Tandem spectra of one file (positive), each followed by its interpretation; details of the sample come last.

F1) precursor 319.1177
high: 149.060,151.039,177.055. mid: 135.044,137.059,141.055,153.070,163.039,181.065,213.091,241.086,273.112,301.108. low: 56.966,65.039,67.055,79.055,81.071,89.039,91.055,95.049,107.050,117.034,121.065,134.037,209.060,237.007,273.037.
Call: C17H19O6+; most likely C17H18O6 as [M+H]+. No structure assigned. (p = 0.97). Energy setting: 27.5.
Peak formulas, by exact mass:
- 91.055 C7H7+
- 95.049 C6H7O+
- 117.034 C8H5O+
- 135.044 C8H7O2+
- 137.059 C8H9O2+
- 141.055 C7H9O3+
- 149.060 C9H9O2+
- 151.039 C8H7O3+
- 153.070 C12H9+
- 163.039 C9H7O3+
- 177.055 C10H9O3+
- 181.065 C13H9O+
- 213.091 C14H13O2+
- 241.086 C15H13O3+ loss of C2H6O3
- 273.112 C16H17O4+ loss of CH2O2
- 301.108 C17H17O5+ loss of H2O
Structure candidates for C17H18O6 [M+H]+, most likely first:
- COc1cc(C(=O)C(CO)c2ccc(O)c(OC)c2)ccc1O, p=41%
- Erone, COc1cc(C(=O)C(CO)Oc2ccccc2OC)ccc1O, p=18%
- COc1ccc(C(=O)C(O)Cc2ccc(O)c(OC)c2)c(O)c1, p=7%
- COc1ccc(O)c(C(=O)C(CO)c2ccc(OC)c(O)c2)c1, p=4%
- something else, p=30%

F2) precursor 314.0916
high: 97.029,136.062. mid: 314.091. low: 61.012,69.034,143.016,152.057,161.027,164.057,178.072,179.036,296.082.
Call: Neutral formula C11H15N5O4S ([M+H]+); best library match 5'-Deoxy-5'-(methylsulfinyl)adenosine, SMILES CS(=O)CC1OC(n2cnc3c(N)ncnc32)C(O)C1O. Energy setting: 27.5.
Peak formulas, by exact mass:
- 61.012 C2H5S+
- 69.034 C4H5O+
- 97.029 C5H5O2+
- 136.062 C5H6N5+ protonated adenine
- 143.016 C6H7O2S+
- 164.057 C6H6N5O+
- 178.072 C7H8N5O+
- 314.091 C11H16N5O4S+ (precursor)

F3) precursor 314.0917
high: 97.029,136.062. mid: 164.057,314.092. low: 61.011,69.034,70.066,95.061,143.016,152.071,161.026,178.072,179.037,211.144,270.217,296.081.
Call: C11H15N5O4S, seen as [M+H]+. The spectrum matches 5'-Deoxy-5'-(methylsulfinyl)adenosine, CS(=O)CC1OC(n2cnc3c(N)ncnc32)C(O)C1O (MSI level 2). Energy setting: 27.5.
Peak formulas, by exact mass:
- 61.011 C2H5S+
- 69.034 C4H5O+
- 70.066 C4H8N+
- 97.029 C5H5O2+
- 136.062 C5H6N5+ protonated adenine
- 143.016 C6H7O2S+
- 152.071 C8H10NO2+
- 164.057 C6H6N5O+
- 178.072 C7H8N5O+
- 314.092 C11H16N5O4S+ (precursor)

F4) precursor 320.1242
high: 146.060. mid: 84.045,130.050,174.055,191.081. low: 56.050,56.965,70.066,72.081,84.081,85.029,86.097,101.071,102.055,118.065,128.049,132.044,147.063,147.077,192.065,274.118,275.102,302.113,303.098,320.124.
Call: C15H18N3O5+; most likely C15H17N3O5 as [M+H]+. No structure assigned. (p = 0.99). Energy setting: 27.5.
Peak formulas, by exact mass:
- 84.045 C4H6NO+
- 102.055 C4H8NO2+
- 130.050 C5H8NO3+
- 146.060 C9H8NO+
- 174.055 C10H8NO2+
- 191.081 C10H11N2O2+
- 320.124 C15H18N3O5+ (precursor)
Structure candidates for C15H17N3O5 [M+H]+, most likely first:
- NC(=O)CCC(NC(=O)CC1C(=O)Nc2ccccc21)C(=O)O (in silico), p=15%
- something else, p=85%

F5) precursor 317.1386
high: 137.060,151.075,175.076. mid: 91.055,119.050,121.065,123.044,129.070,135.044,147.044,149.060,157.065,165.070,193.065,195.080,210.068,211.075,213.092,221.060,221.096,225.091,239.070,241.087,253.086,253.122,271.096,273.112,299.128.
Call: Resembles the [M+H-H2O]+ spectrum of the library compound (CC(=O)OC1CCC(C)C2(C)C(OC(C)=O)c3c(C)coc3C(=O)C12, m/z 331.1540); the precursor differs by -CH2. 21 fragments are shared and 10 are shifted. Ion formula C18H21O5+. The link is tentative. Energy setting: 27.5.
Peak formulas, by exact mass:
- 91.055 C7H7+
- 119.050 C8H7O+
- 123.044 C7H7O2+
- 129.070 C10H9+
- 137.060 C8H9O2+
- 147.044 C9H7O2+
- 149.060 C9H9O2+
- 151.075 C9H11O2+
- 157.065 C11H9O+
- 165.070 C13H9+
- 175.076 C11H11O2+
- 195.080 C14H11O+
- 211.075 C14H11O2+
- 213.092 C14H13O2+
- 221.060 C15H9O2+ loss of C3H12O3
- 221.096 C16H13O+ loss of C2H8O4
- 225.091 C15H13O2+ loss of C3H8O3
- 239.070 C15H11O3+ loss of C3H10O2
- 241.087 C15H13O3+ loss of C3H8O2
- 253.086 C16H13O3+ loss of C2H8O2
- 253.122 C17H17O2+ loss of CH2O2 + H2O
- 271.096 C16H15O4+ loss of C2H6O
- 273.112 C16H17O4+ loss of C2H4O
- 299.128 C18H19O4+ loss of H2O

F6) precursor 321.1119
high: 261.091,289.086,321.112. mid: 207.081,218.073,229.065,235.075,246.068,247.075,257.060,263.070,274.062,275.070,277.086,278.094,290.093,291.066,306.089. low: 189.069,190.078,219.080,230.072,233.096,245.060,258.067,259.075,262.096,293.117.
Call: Composition C20H17O4+; not identified further. (p = 1.00). Energy setting: 27.5.
Peak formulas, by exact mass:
- 189.069 C15H9+
- 207.081 C15H11O+
- 218.073 C16H10O+•
- 219.080 C16H11O+
- 229.065 C17H9O+ loss of C3H8O3
- 233.096 C17H13O+ loss of C3H4O3
- 235.075 C16H11O2+ loss of C4H6O2
- 245.060 C17H9O2+ loss of C3H8O2
- 246.068 C17H10O2+•
- 247.075 C17H11O2+ loss of C3H6O2
- 258.067 C18H10O2+•
- 261.091 C18H13O2+ loss of C2H4O2
- 263.070 C17H11O3+ loss of C3H6O
- 274.062 C18H10O3+•
- 275.070 C18H11O3+ loss of C2H6O
- 277.086 C18H13O3+ loss of C2H4O
- 278.094 C18H14O3+•
- 289.086 C19H13O3+ loss of CH4O
- 291.066 C18H11O4+ loss of C2H6
- 293.117 C19H17O3+ loss of CO
- 306.089 C19H14O4+•
- 321.112 C20H17O4+ (precursor)

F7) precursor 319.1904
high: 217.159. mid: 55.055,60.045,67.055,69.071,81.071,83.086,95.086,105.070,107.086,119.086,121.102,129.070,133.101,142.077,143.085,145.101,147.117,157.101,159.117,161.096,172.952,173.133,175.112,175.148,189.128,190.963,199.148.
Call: Composition C19H27O4+; not identified further. (p = 1.00). Energy setting: 27.5.
Peak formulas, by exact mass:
- 55.055 C4H7+
- 67.055 C5H7+
- 69.071 C5H9+
- 81.071 C6H9+
- 83.086 C6H11+
- 95.086 C7H11+
- 105.070 C8H9+
- 107.086 C8H11+
- 119.086 C9H11+
- 121.102 C9H13+
- 129.070 C10H9+
- 133.101 C10H13+
- 143.085 C11H11+
- 145.101 C11H13+
- 147.117 C11H15+
- 157.101 C12H13+
- 159.117 C12H15+
- 161.096 C11H13O+
- 173.133 C13H17+
- 175.112 C12H15O+
- 175.148 C13H19+
- 189.128 C13H17O+
- 199.148 C15H19+
- 217.159 C15H21O+

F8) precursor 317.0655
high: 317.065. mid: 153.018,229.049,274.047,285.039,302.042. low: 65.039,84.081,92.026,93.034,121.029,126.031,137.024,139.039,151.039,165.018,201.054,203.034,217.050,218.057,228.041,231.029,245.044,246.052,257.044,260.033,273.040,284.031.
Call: Composition C16H13O7+; not identified further. (p = 1.00). Energy setting: 27.5.
Peak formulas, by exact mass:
- 65.039 C5H5+
- 92.026 C6H4O+•
- 93.034 C6H5O+
- 121.029 C7H5O2+
- 139.039 C7H7O3+
- 151.039 C8H7O3+
- 153.018 C7H5O4+
- 165.018 C8H5O4+
- 201.054 C12H9O3+
- 203.034 C11H7O4+
- 217.050 C12H9O4+
- 228.041 C13H8O4+•
- 229.049 C13H9O4+ loss of C3H4O3
- 231.029 C12H7O5+ loss of C4H6O2
- 245.044 C13H9O5+ loss of C3H4O2
- 246.052 C13H10O5+•
- 257.044 C14H9O5+ loss of C2H4O2
- 273.040 C14H9O6+ loss of C2H4O
- 274.047 C14H10O6+•
- 285.039 C15H9O6+ loss of CH4O
- 302.042 C15H10O7+•
- 317.065 C16H13O7+ (precursor)

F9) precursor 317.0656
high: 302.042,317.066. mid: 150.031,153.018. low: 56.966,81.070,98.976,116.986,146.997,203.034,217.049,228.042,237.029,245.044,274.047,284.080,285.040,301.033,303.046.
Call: Composition C16H13O7+; not identified further. (p = 1.00). Energy setting: 27.5.
Peak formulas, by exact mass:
- 150.031 C8H6O3+•
- 153.018 C7H5O4+
- 285.040 C15H9O6+ loss of CH4O
- 302.042 C15H10O7+•
- 317.066 C16H13O7+ (precursor)

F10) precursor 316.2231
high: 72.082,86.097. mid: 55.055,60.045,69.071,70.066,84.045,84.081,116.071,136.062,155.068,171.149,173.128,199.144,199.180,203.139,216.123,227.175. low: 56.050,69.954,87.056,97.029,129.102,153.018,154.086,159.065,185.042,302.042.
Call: C15H30N3O4+; most likely C15H29N3O4 as [M+H]+. No structure assigned. (p = 0.97). Energy setting: 27.5.
Peak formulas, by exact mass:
- 55.055 C4H7+
- 60.045 C2H6NO+
- 69.071 C5H9+
- 70.066 C4H8N+
- 72.082 C4H10N+
- 84.045 C4H6NO+
- 84.081 C5H10N+
- 86.097 C5H12N+
- 116.071 C5H10NO2+
- 136.062 C4H10NO4+
- 154.086 C8H12NO2+
- 171.149 C9H19N2O+
- 173.128 C8H17N2O2+
- 199.144 C10H19N2O2+
- 199.180 C11H23N2O+
- 203.139 C9H19N2O3+
- 216.123 C10H18NO4+

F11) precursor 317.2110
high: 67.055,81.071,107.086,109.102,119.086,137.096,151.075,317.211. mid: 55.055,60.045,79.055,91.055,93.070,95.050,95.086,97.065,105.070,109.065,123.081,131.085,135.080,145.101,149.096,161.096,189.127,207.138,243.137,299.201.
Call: C20H29O3+; most likely C20H28O3 as [M+H]+. No structure assigned. (p = 0.79). Energy setting: 27.5.
Peak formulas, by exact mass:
- 55.055 C4H7+
- 67.055 C5H7+
- 79.055 C6H7+
- 81.071 C6H9+
- 91.055 C7H7+
- 93.070 C7H9+
- 95.050 C6H7O+
- 95.086 C7H11+
- 97.065 C6H9O+
- 105.070 C8H9+
- 107.086 C8H11+
- 109.065 C7H9O+
- 109.102 C8H13+
- 119.086 C9H11+
- 123.081 C8H11O+
- 131.085 C10H11+
- 135.080 C9H11O+
- 137.096 C9H13O+
- 145.101 C11H13+
- 149.096 C10H13O+
- 151.075 C9H11O2+
- 161.096 C11H13O+
- 189.127 C13H17O+
- 207.138 C13H19O2+
- 299.201 C20H27O2+ loss of H2O
- 317.211 C20H29O3+ (precursor)
Structure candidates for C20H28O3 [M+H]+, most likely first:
- hydroxyretinoate, CC(C=CC1=C(C)C(O)CCC1(C)C)=CC=CC(C)=CC(=O)O, p=18%
- CC(C=CC1=C(C)C(=O)C(O)CC1(C)C)=CC=CC(C)=CCO, p=7%
- CC(C=CC=C(C)C=CC(=O)C1(C)CC(O)CC1(C)C)=CC=O, p=5%
- CC(C=CC=C(C)C=CC12OC1(C)CC(O)CC2(C)C)=CC=O (in silico), p=3%
- something else, p=67%

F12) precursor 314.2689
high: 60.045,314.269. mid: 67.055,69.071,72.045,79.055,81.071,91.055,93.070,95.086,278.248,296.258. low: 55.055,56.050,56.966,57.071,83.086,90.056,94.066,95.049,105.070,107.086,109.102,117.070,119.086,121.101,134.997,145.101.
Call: Composition C18H36NO3+; not identified further. (p = 1.00). Energy setting: 27.5.
Peak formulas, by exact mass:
- 55.055 C4H7+
- 56.050 C3H6N+
- 60.045 C2H6NO+
- 67.055 C5H7+
- 69.071 C5H9+
- 72.045 C3H6NO+
- 79.055 C6H7+
- 81.071 C6H9+
- 91.055 C7H7+
- 93.070 C7H9+
- 95.086 C7H11+
- 278.248 C18H32NO+ loss of 2 H2O
- 314.269 C18H36NO3+ (precursor)
Structure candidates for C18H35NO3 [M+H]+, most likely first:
- 12-[5-hydroxy-6-(hydroxymethyl)piperidin-2-yl]dodecan-2-one, CC(=O)CCCCCCCCCCC1CCC(O)C(CO)N1, p=6%
- Prosopinine, CCC(=O)CCCCCCCCCC1CCC(O)C(CO)N1, p=5%
- 12-[5-hydroxy-6-(hydroxymethyl)piperidin-2-yl]dodecan-6-one, CCCCCC(=O)CCCCCCC1CCC(O)C(CO)N1, p=4%
- something else, p=85%

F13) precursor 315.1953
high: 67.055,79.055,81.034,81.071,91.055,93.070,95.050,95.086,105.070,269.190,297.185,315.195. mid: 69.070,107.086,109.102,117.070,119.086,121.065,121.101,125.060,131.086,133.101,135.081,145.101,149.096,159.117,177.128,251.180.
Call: Composition C20H27O3+; not identified further. Class: Prenol lipids. (p = 1.00). Energy setting: 27.5.
Peak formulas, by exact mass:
- 67.055 C5H7+
- 69.070 C5H9+
- 79.055 C6H7+
- 81.034 C5H5O+
- 81.071 C6H9+
- 91.055 C7H7+
- 93.070 C7H9+
- 95.050 C6H7O+
- 95.086 C7H11+
- 105.070 C8H9+
- 107.086 C8H11+
- 109.102 C8H13+
- 117.070 C9H9+
- 119.086 C9H11+
- 121.065 C8H9O+
- 121.101 C9H13+
- 125.060 C7H9O2+
- 131.086 C10H11+
- 133.101 C10H13+
- 135.081 C9H11O+
- 145.101 C11H13+
- 149.096 C10H13O+
- 159.117 C12H15+
- 177.128 C12H17O+
- 251.180 C19H23+ loss of CH2O2 + H2O
- 269.190 C19H25O+ loss of CH2O2
- 297.185 C20H25O2+ loss of H2O
- 315.195 C20H27O3+ (precursor)

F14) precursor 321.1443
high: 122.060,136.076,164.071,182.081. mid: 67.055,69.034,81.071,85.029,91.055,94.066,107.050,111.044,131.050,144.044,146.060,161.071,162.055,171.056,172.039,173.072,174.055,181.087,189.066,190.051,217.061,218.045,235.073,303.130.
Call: Best ion formula, uncertain: C16H21N2O5+. (p = 0.75). Energy setting: 27.5.
Peak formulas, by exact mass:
- 67.055 C5H7+
- 69.034 C4H5O+
- 81.071 C6H9+
- 85.029 C4H5O2+
- 91.055 C7H7+
- 94.066 C6H8N+
- 107.050 C7H7O+
- 111.044 C6H7O2+
- 122.060 C7H8NO+
- 131.050 C9H7O+
- 136.076 C8H10NO+
- 144.044 C9H6NO+
- 146.060 C9H8NO+
- 161.071 C9H9N2O+
- 162.055 C9H8NO2+
- 164.071 C9H10NO2+
- 171.056 C10H7N2O+
- 172.039 C10H6NO2+
- 173.072 C10H9N2O+
- 174.055 C10H8NO2+
- 181.087 C10H13O3+
- 182.081 C9H12NO3+
- 189.066 C10H9N2O2+
- 190.051 C10H8NO3+
- 217.061 C11H9N2O3+
- 218.045 C11H8NO4+
- 235.073 C11H11N2O4+ loss of C5H10O

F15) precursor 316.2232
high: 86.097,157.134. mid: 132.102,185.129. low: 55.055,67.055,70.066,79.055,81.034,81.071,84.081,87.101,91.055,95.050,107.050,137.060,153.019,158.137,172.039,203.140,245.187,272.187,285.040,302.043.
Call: C15H30N3O4+; most likely C15H29N3O4 as [M+H]+. No structure assigned. (p = 0.98). Energy setting: 27.5.
Peak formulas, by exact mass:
- 86.097 C5H12N+
- 132.102 C6H14NO2+
- 157.134 C8H17N2O+
- 185.129 C9H17N2O2+
Structure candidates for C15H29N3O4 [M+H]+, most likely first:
- Ala-Ile-Ile, CCC(C)C(NC(=O)C(NC(=O)C(C)N)C(C)CC)C(=O)O, p=8%
- Ala-Ile-Leu, CCC(C)C(NC(=O)C(C)N)C(=O)NC(CC(C)C)C(=O)O, p=6%
- Ala-Leu-Ile, CCC(C)C(NC(=O)C(CC(C)C)NC(=O)C(C)N)C(=O)O, p=5%
- Ala-Leu-Leu, CC(C)CC(NC(=O)C(CC(C)C)NC(=O)C(C)N)C(=O)O, p=3%
- something else, p=78%

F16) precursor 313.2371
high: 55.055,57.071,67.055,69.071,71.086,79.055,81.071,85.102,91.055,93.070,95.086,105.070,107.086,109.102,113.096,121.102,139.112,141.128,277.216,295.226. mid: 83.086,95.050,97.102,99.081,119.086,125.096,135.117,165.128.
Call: Composition C18H33O4+; not identified further. (p = 1.00). Energy setting: 27.5.
Peak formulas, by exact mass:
- 55.055 C4H7+
- 57.071 C4H9+
- 67.055 C5H7+
- 69.071 C5H9+
- 71.086 C5H11+
- 79.055 C6H7+
- 81.071 C6H9+
- 83.086 C6H11+
- 85.102 C6H13+
- 91.055 C7H7+
- 93.070 C7H9+
- 95.050 C6H7O+
- 95.086 C7H11+
- 97.102 C7H13+
- 99.081 C6H11O+
- 105.070 C8H9+
- 107.086 C8H11+
- 109.102 C8H13+
- 113.096 C7H13O+
- 119.086 C9H11+
- 121.102 C9H13+
- 125.096 C8H13O+
- 135.117 C10H15+
- 139.112 C9H15O+
- 141.128 C9H17O+
- 165.128 C11H17O+
- 277.216 C18H29O2+ loss of 2 H2O

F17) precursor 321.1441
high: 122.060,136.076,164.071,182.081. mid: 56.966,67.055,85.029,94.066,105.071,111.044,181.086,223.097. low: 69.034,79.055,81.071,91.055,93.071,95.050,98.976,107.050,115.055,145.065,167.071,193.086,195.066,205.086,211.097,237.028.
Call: Composition C16H21N2O5+; not identified further. (p = 0.98). Energy setting: 27.5.
Peak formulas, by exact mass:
- 67.055 C5H7+
- 85.029 C4H5O2+
- 91.055 C7H7+
- 94.066 C6H8N+
- 105.071 C8H9+
- 111.044 C6H7O2+
- 122.060 C7H8NO+
- 136.076 C8H10NO+
- 164.071 C9H10NO2+
- 167.071 C9H11O3+
- 181.086 C10H13O3+
- 182.081 C9H12NO3+
- 193.086 C11H13O3+
- 223.097 C12H15O4+ loss of C4H6N2O

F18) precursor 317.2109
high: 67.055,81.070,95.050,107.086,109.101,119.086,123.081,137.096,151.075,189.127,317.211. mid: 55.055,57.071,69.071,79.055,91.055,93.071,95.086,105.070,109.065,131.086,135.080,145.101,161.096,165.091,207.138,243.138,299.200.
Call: C20H29O3+; most likely C20H28O3 as [M+H]+. No structure assigned. (p = 0.79). Energy setting: 27.5.
Peak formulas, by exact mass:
- 55.055 C4H7+
- 57.071 C4H9+
- 67.055 C5H7+
- 69.071 C5H9+
- 79.055 C6H7+
- 81.070 C6H9+
- 91.055 C7H7+
- 93.071 C7H9+
- 95.050 C6H7O+
- 95.086 C7H11+
- 105.070 C8H9+
- 107.086 C8H11+
- 109.065 C7H9O+
- 109.101 C8H13+
- 119.086 C9H11+
- 123.081 C8H11O+
- 131.086 C10H11+
- 135.080 C9H11O+
- 137.096 C9H13O+
- 145.101 C11H13+
- 151.075 C9H11O2+
- 161.096 C11H13O+
- 165.091 C10H13O2+
- 189.127 C13H17O+
- 207.138 C13H19O2+
- 243.138 C16H19O2+ loss of C4H10O
- 317.211 C20H29O3+ (precursor)
Structure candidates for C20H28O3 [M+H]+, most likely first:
- hydroxyretinoate, CC(C=CC1=C(C)C(O)CCC1(C)C)=CC=CC(C)=CC(=O)O, p=18%
- CC(C=CC1=C(C)C(=O)C(O)CC1(C)C)=CC=CC(C)=CCO, p=7%
- CC(C=CC=C(C)C=CC(=O)C1(C)CC(O)CC1(C)C)=CC=O, p=5%
- CC(C=CC=C(C)C=CC12OC1(C)CC(O)CC2(C)C)=CC=O (in silico), p=3%
- something else, p=67%

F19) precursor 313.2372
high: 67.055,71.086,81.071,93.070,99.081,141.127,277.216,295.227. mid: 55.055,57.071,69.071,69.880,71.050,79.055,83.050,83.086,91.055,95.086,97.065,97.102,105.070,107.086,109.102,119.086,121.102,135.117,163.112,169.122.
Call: Level 3: related to FA 18:3;O, with +H2O (+18.0106 Da). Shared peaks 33, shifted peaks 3. Ion formula C18H33O4+. Most simply water added: a hydrated form, or a less dehydrated ion of the same compound, position undetermined. The formula is firmer than the structure. Energy setting: 27.5.
Peak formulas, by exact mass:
- 55.055 C4H7+
- 57.071 C4H9+
- 67.055 C5H7+
- 69.071 C5H9+
- 71.050 C4H7O+
- 71.086 C5H11+
- 79.055 C6H7+
- 81.071 C6H9+
- 83.050 C5H7O+
- 83.086 C6H11+
- 91.055 C7H7+
- 93.070 C7H9+
- 95.086 C7H11+
- 97.065 C6H9O+
- 97.102 C7H13+
- 99.081 C6H11O+
- 105.070 C8H9+
- 107.086 C8H11+
- 109.102 C8H13+
- 119.086 C9H11+
- 121.102 C9H13+
- 135.117 C10H15+
- 141.127 C9H17O+
- 163.112 C11H15O+
- 169.122 C10H17O2+
- 277.216 C18H29O2+ loss of 2 H2O
- 295.227 C18H31O3+ loss of H2O

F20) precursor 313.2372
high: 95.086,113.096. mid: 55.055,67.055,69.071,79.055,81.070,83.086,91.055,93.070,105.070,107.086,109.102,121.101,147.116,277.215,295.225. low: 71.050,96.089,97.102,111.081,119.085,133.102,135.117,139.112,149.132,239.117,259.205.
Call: Composition C18H33O4+; not identified further. (p = 1.00). Energy setting: 27.5.
Peak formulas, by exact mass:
- 55.055 C4H7+
- 67.055 C5H7+
- 69.071 C5H9+
- 71.050 C4H7O+
- 79.055 C6H7+
- 81.070 C6H9+
- 83.086 C6H11+
- 91.055 C7H7+
- 93.070 C7H9+
- 95.086 C7H11+
- 97.102 C7H13+
- 105.070 C8H9+
- 107.086 C8H11+
- 109.102 C8H13+
- 113.096 C7H13O+
- 119.085 C9H11+
- 121.101 C9H13+
- 133.102 C10H13+
- 135.117 C10H15+
- 147.116 C11H15+
- 149.132 C11H17+
- 259.205 C18H27O+ loss of 3 H2O

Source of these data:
Organism listed for the study: Taraxacum mongolicum
MS platform: Q Exactive
Title: Reference metabolome of Taraxacum mongolicum, several tissues, redundant spectra removed
